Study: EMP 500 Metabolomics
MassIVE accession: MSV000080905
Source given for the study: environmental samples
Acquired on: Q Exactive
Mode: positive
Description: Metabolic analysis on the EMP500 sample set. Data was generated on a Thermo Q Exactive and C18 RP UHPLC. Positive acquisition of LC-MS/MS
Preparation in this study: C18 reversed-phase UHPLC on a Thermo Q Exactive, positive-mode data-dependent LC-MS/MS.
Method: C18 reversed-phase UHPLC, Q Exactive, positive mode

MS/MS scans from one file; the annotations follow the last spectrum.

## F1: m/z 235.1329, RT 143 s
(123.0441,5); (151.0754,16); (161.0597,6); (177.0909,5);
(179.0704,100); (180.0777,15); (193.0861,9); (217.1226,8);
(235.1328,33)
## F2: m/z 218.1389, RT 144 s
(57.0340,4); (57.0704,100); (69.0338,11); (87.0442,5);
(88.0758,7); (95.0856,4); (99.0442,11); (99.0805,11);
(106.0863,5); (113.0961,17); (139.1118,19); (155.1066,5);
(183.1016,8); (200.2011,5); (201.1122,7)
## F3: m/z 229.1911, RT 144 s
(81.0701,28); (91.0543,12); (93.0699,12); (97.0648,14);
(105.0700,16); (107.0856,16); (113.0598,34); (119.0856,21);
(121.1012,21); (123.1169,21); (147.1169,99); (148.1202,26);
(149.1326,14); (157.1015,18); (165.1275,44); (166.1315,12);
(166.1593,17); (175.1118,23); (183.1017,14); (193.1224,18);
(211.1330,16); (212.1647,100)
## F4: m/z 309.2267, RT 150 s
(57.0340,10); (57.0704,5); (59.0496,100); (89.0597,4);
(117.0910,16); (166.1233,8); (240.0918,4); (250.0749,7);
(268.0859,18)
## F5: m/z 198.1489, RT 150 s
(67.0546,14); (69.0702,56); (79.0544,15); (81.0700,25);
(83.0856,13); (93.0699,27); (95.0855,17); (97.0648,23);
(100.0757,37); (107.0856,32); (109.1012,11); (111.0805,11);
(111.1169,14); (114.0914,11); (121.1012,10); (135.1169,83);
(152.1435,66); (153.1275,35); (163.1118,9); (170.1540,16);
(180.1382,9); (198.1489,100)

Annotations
F1 (235.1329): The ion is C14H19O3+.
Peak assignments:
- 123.0441 = C7H7O2+
- 151.0754 = C9H11O2+
- 161.0597 = C10H9O2+
- 177.0909 = C11H13O2+
- 179.0704 = C10H11O3+
- 180.0777 = C10H12O3+•
- 193.0861 = C11H13O3+
- 217.1226 = C14H17O2+
- 235.1328 = C14H19O3+ (precursor)
F2 (218.1389): The ion is C10H20NO4+. Confidence 1.00.
Peak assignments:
- 57.0340 = C3H5O+
- 57.0704 = C4H9+
- 69.0338 = C4H5O+
- 87.0442 = C4H7O2+
- 95.0856 = C7H11+
- 99.0442 = C5H7O2+
- 99.0805 = C6H11O+
- 113.0961 = C7H13O+
- 139.1118 = C9H15O+
- 155.1066 = C9H15O2+
- 183.1016 = C10H15O3+
- 201.1122 = C10H17O4+
F3 (229.1911): Ion formula probably C12H25N2O2+. Confidence 0.65.
Peak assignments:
- 81.0701 = C6H9+
- 91.0543 = C7H7+
- 93.0699 = C7H9+
- 97.0648 = C6H9O+
- 105.0700 = C8H9+
- 107.0856 = C8H11+
- 113.0598 = C6H9O2+
- 119.0856 = C9H11+
- 121.1012 = C9H13+
- 123.1169 = C9H15+
- 147.1169 = C11H15+
- 149.1326 = C11H17+
- 165.1275 = C11H17O+
- 166.1593 = C11H20N+
- 212.1647 = C12H22NO2+
F4 (309.2267): Ion C15H33O6+, likely [M+H]+ of C15H32O6; structure open. Class: Organooxygen compounds. Confidence 0.95.
Ranked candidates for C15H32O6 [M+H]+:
- PPG (5), CC(O)COC(C)COC(C)COC(C)COC(C)CO (28%)
- CC(O)COCC(C)OC(C)COCC(C)OC(C)CO (8%)
- CC(O)COC(C)COCC(C)OCC(C)OCC(C)O (4%)
- OCCCOCCCOCCCOCCCOCCCO (3%)
- none of these (57%)
Peak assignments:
- 57.0340 = C3H5O+
- 57.0704 = C4H9+
- 59.0496 = C3H7O+
- 89.0597 = C4H9O2+
- 117.0910 = C6H13O2+
F5 (198.1489): The ion is C11H20NO2+.
Peak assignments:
- 67.0546 = C5H7+
- 69.0702 = C5H9+
- 79.0544 = C6H7+
- 81.0700 = C6H9+
- 83.0856 = C6H11+
- 93.0699 = C7H9+
- 95.0855 = C7H11+
- 97.0648 = C6H9O+
- 100.0757 = C5H10NO+
- 107.0856 = C8H11+
- 109.1012 = C8H13+
- 111.0805 = C7H11O+
- 111.1169 = C8H15+
- 114.0914 = C6H12NO+
- 121.1012 = C9H13+
- 135.1169 = C10H15+
- 152.1435 = C10H18N+
- 153.1275 = C10H17O+
- 163.1118 = C11H15O+
- 170.1540 = C10H20NO+
- 180.1382 = C11H18NO+
- 198.1489 = C11H20NO2+ (precursor)
